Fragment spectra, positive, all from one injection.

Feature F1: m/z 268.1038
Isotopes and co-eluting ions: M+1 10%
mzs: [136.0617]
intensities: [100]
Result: The ion is C10H14N5O4+. Estimated probability 0.98. tR 936 s. CE 40.
Possible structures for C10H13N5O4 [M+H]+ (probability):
- 14% 2-(hydroxymethyl)-5-(2-imino-1H-purin-9-yl)oxolane-3,4-diol, N=c1nc2c(c[nH]1)ncn2C1OC(CO)C(O)C1O
- 7% Adenosine, Nc1ncnc2c1ncn2C1OC(CO)C(O)C1O
- 4% Nc1nncc2c1ncn2C1OC(CO)C(O)C1O
- 75% not listed

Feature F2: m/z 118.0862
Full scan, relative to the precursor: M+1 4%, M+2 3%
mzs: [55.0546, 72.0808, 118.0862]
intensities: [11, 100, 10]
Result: The ion is C5H12NO2+. Estimated probability 1.00. tR 938 s. CE 40.

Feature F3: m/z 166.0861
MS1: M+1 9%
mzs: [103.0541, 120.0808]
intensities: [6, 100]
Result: C9H11NO2, seen as [M+H]+; assigned to Phenylalanine, NC(Cc1ccccc1)C(=O)O. Estimated probability 0.95. tR 939 s. CE 40.
Possible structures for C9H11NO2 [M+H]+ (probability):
- 95% Phenylalanine, NC(Cc1ccccc1)C(=O)O
- 5% not listed

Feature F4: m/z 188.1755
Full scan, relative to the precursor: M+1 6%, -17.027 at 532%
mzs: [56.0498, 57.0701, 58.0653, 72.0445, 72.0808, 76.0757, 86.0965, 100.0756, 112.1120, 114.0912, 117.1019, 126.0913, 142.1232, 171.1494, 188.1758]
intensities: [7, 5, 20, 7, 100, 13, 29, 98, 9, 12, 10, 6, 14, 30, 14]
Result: Neutral formula C9H21N3O ([M+H]+); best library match N1-Acetylspermidine, SMILES CC(=O)NCCCNCCCCN. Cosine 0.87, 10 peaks. tR 940 s. CE 40.

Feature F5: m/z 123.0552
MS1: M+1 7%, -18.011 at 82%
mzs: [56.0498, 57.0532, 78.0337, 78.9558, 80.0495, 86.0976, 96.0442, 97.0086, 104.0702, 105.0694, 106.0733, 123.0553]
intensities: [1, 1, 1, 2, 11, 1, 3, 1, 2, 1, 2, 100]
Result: C6H6N2O, seen as [M+H]+; assigned to Nicotinamide, NC(=O)c1cccnc1. Likely class: Pyridines and derivatives. Estimated probability 0.93. tR 945 s. CE 40.
Possible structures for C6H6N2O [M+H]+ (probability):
- 93% Nicotinamide, NC(=O)c1cccnc1
- 7% not listed

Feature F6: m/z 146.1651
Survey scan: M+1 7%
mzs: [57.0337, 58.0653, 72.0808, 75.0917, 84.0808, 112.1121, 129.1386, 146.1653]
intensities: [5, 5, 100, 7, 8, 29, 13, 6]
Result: Neutral formula C7H19N3 ([M+H]+); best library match spermidine, SMILES NCCCCNCCCN. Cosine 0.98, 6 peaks. tR 946 s. CE 40.

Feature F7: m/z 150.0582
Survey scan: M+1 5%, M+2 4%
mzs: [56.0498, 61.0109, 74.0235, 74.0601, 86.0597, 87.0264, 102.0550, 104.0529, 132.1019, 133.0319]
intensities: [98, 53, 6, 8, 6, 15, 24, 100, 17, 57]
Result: C5H11NO2S, seen as [M+H]+. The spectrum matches Methionine, S(C)CCC(N)C(=O)O (MSI level 2). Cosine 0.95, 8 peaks. tR 946 s. CE 40.

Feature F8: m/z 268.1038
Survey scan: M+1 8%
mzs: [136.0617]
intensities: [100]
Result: Ion formula probably C10H14N5O4+. Estimated probability 0.87. tR 948 s. CE 40.
Possible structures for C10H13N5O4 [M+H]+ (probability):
- 16% 2-(hydroxymethyl)-5-(2-imino-1H-purin-9-yl)oxolane-3,4-diol, N=c1nc2c(c[nH]1)ncn2C1OC(CO)C(O)C1O
- 7% Adenosine, Nc1ncnc2c1ncn2C1OC(CO)C(O)C1O
- 5% 2-(6-aminopurin-9-yl)oxane-3,4,5-triol, Nc1ncnc2c1ncn2C1OCC(O)C(O)C1O
- 72% not listed

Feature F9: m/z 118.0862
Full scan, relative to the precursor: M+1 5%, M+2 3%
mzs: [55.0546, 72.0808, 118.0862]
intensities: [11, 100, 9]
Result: The ion is C5H12NO2+. Likely class: Carboxylic acids and derivatives. Estimated probability 1.00. tR 950 s. CE 40.

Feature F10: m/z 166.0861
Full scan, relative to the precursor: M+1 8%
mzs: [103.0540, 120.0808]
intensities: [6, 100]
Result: Putatively Phenylalanine (C9H11NO2, [M+H]+): NC(Cc1ccccc1)C(=O)O. Compound class: Organic acids and derivatives > Carboxylic acids and derivatives. tR 951 s. CE 40.

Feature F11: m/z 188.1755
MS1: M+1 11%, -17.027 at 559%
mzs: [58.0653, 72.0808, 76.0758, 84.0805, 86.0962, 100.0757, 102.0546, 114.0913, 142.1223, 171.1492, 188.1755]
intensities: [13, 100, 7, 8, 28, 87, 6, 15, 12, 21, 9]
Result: Neutral formula C9H21N3O ([M+H]+); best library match N1-Acetylspermidine, SMILES CC(=O)NCCCNCCCCN. (Carboximidic acids and derivatives). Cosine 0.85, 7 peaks. tR 952 s. CE 40.

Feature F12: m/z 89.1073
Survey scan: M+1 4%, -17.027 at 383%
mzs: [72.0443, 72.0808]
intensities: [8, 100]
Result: Ion C4H13N2+, likely [M+H]+ of C4H12N2; structure open. Estimated probability 0.98. tR 955 s. CE 40.
Possible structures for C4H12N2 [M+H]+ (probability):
- 41% Putrescine, NCCCCN
- 4% 1,1-Dimethylethylenediamine, CN(C)CCN
- 55% not listed

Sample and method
Source: Mus musculus
Instrument: Thermo Q Exactive Orbitrap
Study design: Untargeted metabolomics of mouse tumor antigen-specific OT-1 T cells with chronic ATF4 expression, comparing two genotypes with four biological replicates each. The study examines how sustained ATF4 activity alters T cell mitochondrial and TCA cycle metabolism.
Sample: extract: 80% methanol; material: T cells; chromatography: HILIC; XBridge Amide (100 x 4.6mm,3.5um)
